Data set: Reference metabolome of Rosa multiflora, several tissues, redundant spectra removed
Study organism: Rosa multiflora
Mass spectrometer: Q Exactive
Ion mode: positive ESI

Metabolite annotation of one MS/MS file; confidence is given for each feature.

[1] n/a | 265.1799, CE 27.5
109.0652:100[C7H9O+] 265.1768:48 81.0706:32[C6H9+] 67.0551:26[C5H7+] 95.0861:25[C7H11+] 93.0705:18[C7H9+] 123.0807:17[C8H11O+] 91.0547:17[C7H7+] 79.0549:16[C6H7+] 57.0344:16[C3H5O+]
The ion is C16H25O3+.

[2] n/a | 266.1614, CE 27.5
136.0619:100[C5H6N5+] 266.1613:47[C12H20N5O2+ (precursor)] 234.1352:19[C11H16N5O+ loss of CH4O] 81.0705:4
Likely formula C12H19N5O2 ([M+H]+, ion C12H20N5O2+).

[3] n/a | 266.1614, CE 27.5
136.0619:100[C5H6N5+] 266.1614:19[C12H20N5O2+ (precursor)] 72.0816:3 81.0706:3
Likely formula C12H19N5O2 ([M+H]+, ion C12H20N5O2+).

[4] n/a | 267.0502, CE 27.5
153.0184:100[C7H5O4+] 97.0290:24[C5H5O2+] 69.0343:15[C4H5O+] 81.0706:12 207.0289:10[C10H7O5+ loss of C2H4O2] 267.0499:9[C12H11O7+ (precursor)] 143.0341:8[C6H7O4+] 79.0186:7[C5H3O+] 179.0339:7[C9H7O4+ loss of C3H4O3] 91.0549:7[C7H7+]
The ion is C12H11O7+.

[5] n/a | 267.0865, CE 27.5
105.0340:100[C7H5O+] 85.0291:9[C4H5O2+] 81.0342:9[C5H5O+] 69.0343:9[C4H5O+] 123.0443:8[C7H7O2+] 79.0550:8[C6H7+] 178.0627:8 53.0395:6[C4H5+] 95.0498:4[C6H7O+] 109.0289:4
The ion is C13H15O6+. Class: Benzene and substituted derivatives.
Candidates, with the chance of each: vacciniin, O=C(OCC1OC(O)C(O)C(O)C1O)c1ccccc1 as [M+H-H2O]+, p=0.42; O=C(OC1C(CO)OC(O)C(O)C1O)c1ccccc1 as [M+H-H2O]+, p=0.04; O=C(OC1C(O)C2COC(O2)C1O)c1ccccc1 as [M+H]+, p=0.03; O=C(OC1C2OCC(O2)C(O)C1O)c1ccccc1 as [M+H]+, p=0.03; O=C(OC1C2COC(O2)C(O)C1O)c1ccccc1 as [M+H]+, p=0.03; something else, p=0.45

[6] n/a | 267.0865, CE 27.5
105.0340:100[C7H5O+] 178.0628:10[C10H10O3+•] 123.0444:9[C7H7O2+] 85.0291:8[C4H5O2+] 79.0550:8[C6H7+] 69.0343:6[C4H5O+] 53.0395:6[C4H5+] 81.0342:6[C5H5O+] 95.0497:5[C6H7O+] 193.0859:4
The ion is C13H15O6+. Class: Benzene and substituted derivatives.
Candidates, with the chance of each: vacciniin, O=C(OCC1OC(O)C(O)C(O)C1O)c1ccccc1 as [M+H-H2O]+, p=0.42; O=C(OC1C(CO)OC(O)C(O)C1O)c1ccccc1 as [M+H-H2O]+, p=0.04; O=C(OC1C(O)C2COC(O2)C1O)c1ccccc1 as [M+H]+, p=0.03; O=C(OC1C2OCC(O2)C(O)C1O)c1ccccc1 as [M+H]+, p=0.03; O=C(OC1C2COC(O2)C(O)C1O)c1ccccc1 as [M+H]+, p=0.03; something else, p=0.45

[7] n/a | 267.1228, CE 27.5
105.0340:100[C7H5O+] 178.0626:94[C10H10O3+•] 193.0862:32[C11H13O3+ loss of C3H6O2] 161.0598:30[C10H9O2+] 146.0364:28[C9H6O2+•] 133.0651:16[C9H9O+] 105.0704:14[C8H9+] 79.0550:9[C6H7+] 85.0291:9[C4H5O2+] 191.0704:9[C11H11O3+ loss of C3H8O2]
The ion is C14H19O5+.

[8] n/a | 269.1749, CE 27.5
81.0706:100[C6H9+] 67.0551:76[C5H7+] 93.0705:72[C7H9+] 151.0391:64 149.1328:51[C11H17+] 79.0550:48[C6H7+] 269.1744:40[C15H25O4+ (precursor)] 107.0860:39[C8H11+] 69.0707:33[C5H9+] 57.0344:33[C3H5O+]
The ion is C15H25O4+.

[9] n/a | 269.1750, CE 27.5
81.0706:100[C6H9+] 67.0551:75[C5H7+] 93.0705:69[C7H9+] 149.1327:55[C11H17+] 79.0550:45[C6H7+] 107.0861:38[C8H11+] 57.0344:37[C3H5O+] 269.1749:33[C15H25O4+ (precursor)] 69.0707:28[C5H9+] 95.0862:25[C7H11+]
The ion is C15H25O4+.

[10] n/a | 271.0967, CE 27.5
271.0969:100[C16H15O4+ (precursor)] 165.0702:72[C13H9+] 211.0756:41[C14H11O2+ loss of C2H4O2] 183.0807:30[C13H11O+ loss of C3H4O3] 221.0600:24[C15H9O2+ loss of CH6O2] 153.0701:21[C12H9+] 239.0707:18[C15H11O3+ loss of CH4O] 193.0643:18[C14H9O+ loss of C2H6O3] 181.0650:16[C13H9O+ loss of C3H6O3] 155.0856:16[C12H11+]
Likely formula C16H14O4 ([M+H]+, ion C16H15O4+). Class: Stilbenes.
Candidates for C16H14O4 [M+H]+, with the chance of each: COc1cc(C=Cc2ccc(O)c(C=O)c2)ccc1O, p=0.12; COc1cc(C=Cc2ccc(O)cc2)cc(C=O)c1O (in silico), p=0.05; something else, p=0.83

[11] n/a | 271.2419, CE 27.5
271.2421:100[C20H31+ (precursor)] 81.0706:30[C6H9+] 95.0862:30[C7H11+] 109.1017:26[C8H13+] 107.0861:23[C8H11+] 119.0859:21[C9H11+] 93.0705:20[C7H9+] 105.0704:20[C8H9+] 159.1169:19[C12H15+] 121.1016:19[C9H13+]
The ion is C20H31+.

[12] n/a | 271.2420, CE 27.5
271.2420:100[C20H31+ (precursor)] 95.0861:30[C7H11+] 81.0705:30[C6H9+] 119.0858:28[C9H11+] 147.1169:24[C11H15+] 107.0859:22[C8H11+] 109.1015:22[C8H13+] 105.0703:21[C8H9+] 159.1170:21[C12H15+] 69.0707:19[C5H9+]
The ion is C20H31+.

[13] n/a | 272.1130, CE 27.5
110.0605:100[C6H8NO+] 134.0602:30[C8H8NO+] 85.0291:26[C4H5O2+] 106.0655:15[C7H8N+] 122.0603:13[C7H8NO+] 152.0707:11[C8H10NO2+] 124.0397:11[C6H6NO2+] 97.0290:11[C5H5O2+] 69.0343:10[C4H5O+] 56.9657:10
Likely formula C12H17NO6 ([M+H]+, ion C12H18NO6+).
Candidates for C12H17NO6 [M+H]+, with the chance of each: 2-(4-hydroxyanilino)-6-(hydroxymethyl)oxane-3,4,5-triol, OCC1OC(Nc2ccc(O)cc2)C(O)C(O)C1O, p=0.19; P-aminophenyl-alpha-galactopyranoside, Nc1ccc(OC2OC(CO)C(O)C(O)C2O)cc1, p=0.08; something else, p=0.73

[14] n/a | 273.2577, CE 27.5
273.2578:100[C20H33+ (precursor)] 95.0861:76[C7H11+] 81.0706:71[C6H9+] 109.1016:60[C8H13+] 107.0860:58[C8H11+] 149.1327:44[C11H17+] 69.0707:44[C5H9+] 121.1015:43[C9H13+] 123.1171:42[C9H15+] 93.0705:33[C7H9+]
The ion is C20H33+.

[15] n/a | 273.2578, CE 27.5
273.2579:100[C20H33+ (precursor)] 81.0706:64[C6H9+] 95.0862:60[C7H11+] 109.1017:47[C8H13+] 149.1327:42[C11H17+] 107.0860:42[C8H11+] 121.1015:41[C9H13+] 69.0707:33[C5H9+] 123.1171:32[C9H15+] 93.0706:30[C7H9+]
The ion is C20H33+.

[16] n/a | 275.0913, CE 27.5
275.0912:100[C15H15O5+ (precursor)] 260.0681:51[C14H12O5+•] 141.0700:49[C11H9+] 169.0648:45[C12H9O+] 215.0703:43[C13H11O3+ loss of C2H4O2] 197.0598:42[C13H9O2+ loss of C2H6O3] 247.0964:37[C14H15O4+ loss of CO] 229.0859:29[C14H13O3+ loss of CH2O2] 257.0805:28[C15H13O4+ loss of H2O] 243.0654:28[C14H11O4+ loss of CH4O]
C15H15O5+ fits the precursor and fragments; [M+H]+ of C15H14O5. Structure not assigned.

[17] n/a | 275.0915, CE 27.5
107.0496:100[C7H7O+ hydroxybenzyl] 169.0497:10[C8H9O4+ (piece *CC(=O)c1c(O)cc(O)cc1O)]
[M+H]+ of C15H14O5: phloretin, O=C(CCc1ccc(O)cc1)c1c(O)cc(O)cc1O. Class: Linear 1,3-diarylpropanoids.
Candidates for C15H14O5 [M+H]+, with the chance of each: phloretin, O=C(CCc1ccc(O)cc1)c1c(O)cc(O)cc1O, p=0.93; something else, p=0.07

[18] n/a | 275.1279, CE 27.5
69.0343:100[C4H5O+] 275.1280:50[C16H19O4+ (precursor)] 193.0861:32[C11H13O3+ loss of C5H6O] 229.1226:20[C15H17O2+ loss of CH2O2] 257.1176:19[C16H17O3+ loss of H2O] 151.0756:18[C9H11O2+] 137.0598:18[C8H9O2+] 189.0912:18[C12H13O2+ loss of C4H6O2] 175.0757:17[C11H11O2+] 197.0961:17[C14H13O+ loss of C2H6O3]
The ion is C16H19O4+.

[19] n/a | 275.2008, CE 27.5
275.2009:100[C18H27O2+ (precursor)] 105.0704:54[C8H9+] 91.0549:38[C7H7+] 133.1014:36[C10H13+] 119.0859:32[C9H11+] 81.0706:25[C6H9+] 147.1170:22[C11H15+] 67.0551:21[C5H7+] 93.0705:21[C7H9+] 79.0550:19[C6H7+]
The ion is C18H27O2+. Class: Fatty Acyls.

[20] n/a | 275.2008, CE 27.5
275.2008:100[C18H27O2+ (precursor)] 149.0963:52[C10H13O+] 105.0704:50[C8H9+] 79.0550:46[C6H7+] 91.0549:40[C7H7+] 67.0551:38[C5H7+] 133.1013:35[C10H13+] 119.0859:32[C9H11+] 107.0860:32[C8H11+] 55.0551:26[C4H7+]
The ion is C18H27O2+. Class: Fatty Acyls.

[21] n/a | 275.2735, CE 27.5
81.0706:100[C6H9+] 95.0861:85[C7H11+] 109.1016:54[C8H13+] 275.2741:49[C20H35+ (precursor)] 69.0707:29[C5H9+] 67.0551:29[C5H7+] 123.1171:28[C9H15+] 107.0860:19[C8H11+] 55.0551:16[C4H7+] 93.0705:16[C7H9+]
The ion is C20H35+.
Candidates for C20H36O [M+H-H2O]+, with the chance of each: icosa-9,11,14-trien-8-ol, CCCCCC=CCC=CC=CC(O)CCCCCCC, p=0.06; 6R,7S-Epoxy-3Z,9Z-eicosadiene, CCC=CCC1OC1CC=CCCCCCCCCCC, p=0.04; something else, p=0.90

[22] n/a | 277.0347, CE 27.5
277.0346:100[C13H9O7+ (precursor)] 259.0242:47[C13H7O6+ loss of H2O] 231.0291:34[C12H7O5+ loss of CH2O2] 187.0394:9[C11H7O3+ loss of C2H2O4] 203.0342:9[C11H7O4+ loss of C2H2O3] 213.0185:8 215.0340:7[C12H7O4+ loss of CH2O3] 241.0134:5 185.0238:5 175.0394:5[C10H7O3+]
Likely formula C13H8O7 ([M+H]+, ion C13H9O7+).
Candidates for C13H8O7 [M+H]+, with the chance of each: urolithin M5, O=c1oc2c(O)c(O)ccc2c2c(O)c(O)c(O)cc12, p=0.09; O=C(O)c1cc(O)c2c3c(c(O)cc(O)c13)COC2=O (in silico), p=0.04; something else, p=0.87

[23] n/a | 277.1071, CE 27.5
175.0755:100[C11H11O2+] 231.1020:62[C14H15O3+ loss of CH2O2] 161.0599:60[C10H9O2+] 199.0757:58[C13H11O2+ loss of C2H6O3] 217.0857:55[C13H13O3+ loss of C2H4O2] 233.0809:54[C13H13O4+ loss of C2H4O] 277.1092:54[C15H17O5+ (precursor)] 203.0703:52[C12H11O3+ loss of C3H6O2] 151.0755:52[C9H11O2+] 189.0913:48[C12H13O2+ loss of C3H4O3]
The ion is C15H17O5+.

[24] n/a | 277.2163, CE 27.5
93.0705:100[C7H9+] 79.0550:76[C6H7+] 277.2165:65[C18H29O2+ (precursor)] 107.0860:50[C8H11+] 135.1170:47[C10H15+] 121.1015:42[C9H13+] 81.0706:32[C6H9+] 67.0551:31[C5H7+] 95.0862:27[C7H11+] 91.0548:26[C7H7+]
The ion is C18H29O2+. Class: Fatty Acyls.

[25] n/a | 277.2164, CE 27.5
93.0705:100[C7H9+] 79.0550:79[C6H7+] 277.2165:67[C18H29O2+ (precursor)] 107.0860:54[C8H11+] 135.1170:53[C10H15+] 81.0706:43[C6H9+] 121.1015:43[C9H13+] 67.0551:39[C5H7+] 95.0861:30[C7H11+] 91.0549:27[C7H7+]
The ion is C18H29O2+. Class: Fatty Acyls.

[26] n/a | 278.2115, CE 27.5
86.0971:100[C5H12N+] 278.2117:46[C17H28NO2+ (precursor)] 151.1118:44[C10H15O+] 133.1013:25[C10H13+] 93.0704:21[C7H9+] 69.0707:21[C5H9+] 105.0703:16[C8H9+] 128.1072:12[C7H14NO+] 81.0705:12[C6H9+] 109.0652:11[C7H9O+]
The ion is C17H28NO2+.

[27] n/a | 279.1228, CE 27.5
149.0235:100[C8H5O3+] 207.1017:98[C12H15O3+ loss of C3H4O2] 233.0808:56[C13H13O4+ loss of C2H6O] 201.0911:47[C13H13O2+ loss of C2H6O3] 175.0756:45[C11H11O2+] 145.0650:39[C10H9O+] 115.0546:34[C9H7+] 279.1262:28[C15H19O5+ (precursor)] 147.0805:27[C10H11O+] 91.0549:25[C7H7+]
Likely formula C15H18O5 ([M+H]+, ion C15H19O5+).

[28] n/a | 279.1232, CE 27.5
149.0235:100[C8H5O3+] 207.1017:22[C12H15O3+ loss of C3H4O2] 145.0650:13[C10H9O+] 57.0708:12[C4H9+] 115.0546:12[C9H7+] 201.0913:12[C13H13O2+ loss of C2H6O3] 175.0759:11[C11H11O2+] 233.0813:11[C13H13O4+ loss of C2H6O] 251.0895:11 105.0704:8[C8H9+]
Likely formula C15H18O5 ([M+H]+, ion C15H19O5+).
Candidates for C15H18O5 [M+H]+, with the chance of each: C=C(C)C(=O)OCC=Cc1cc(OC)c(O)c(OC)c1, p=0.16; something else, p=0.84

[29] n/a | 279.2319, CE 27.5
81.0706:100[C6H9+] 67.0551:92[C5H7+] 95.0861:76[C7H11+] 109.1016:47[C8H13+] 279.2322:40[C18H31O2+ (precursor)] 123.1171:26[C9H15+] 149.0235:17 79.0549:15[C6H7+] 93.0705:12[C7H9+] 69.0707:11[C5H9+]
The ion is C18H31O2+. Class: Fatty Acyls.

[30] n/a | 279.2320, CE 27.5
81.0706:100[C6H9+] 67.0551:100[C5H7+] 95.0861:84[C7H11+] 109.1016:49[C8H13+] 279.2321:40[C18H31O2+ (precursor)] 123.1171:26[C9H15+] 149.0234:20 79.0550:16[C6H7+] 93.0705:15[C7H9+] 55.0551:11[C4H7+]
The ion is C18H31O2+. Class: Fatty Acyls.
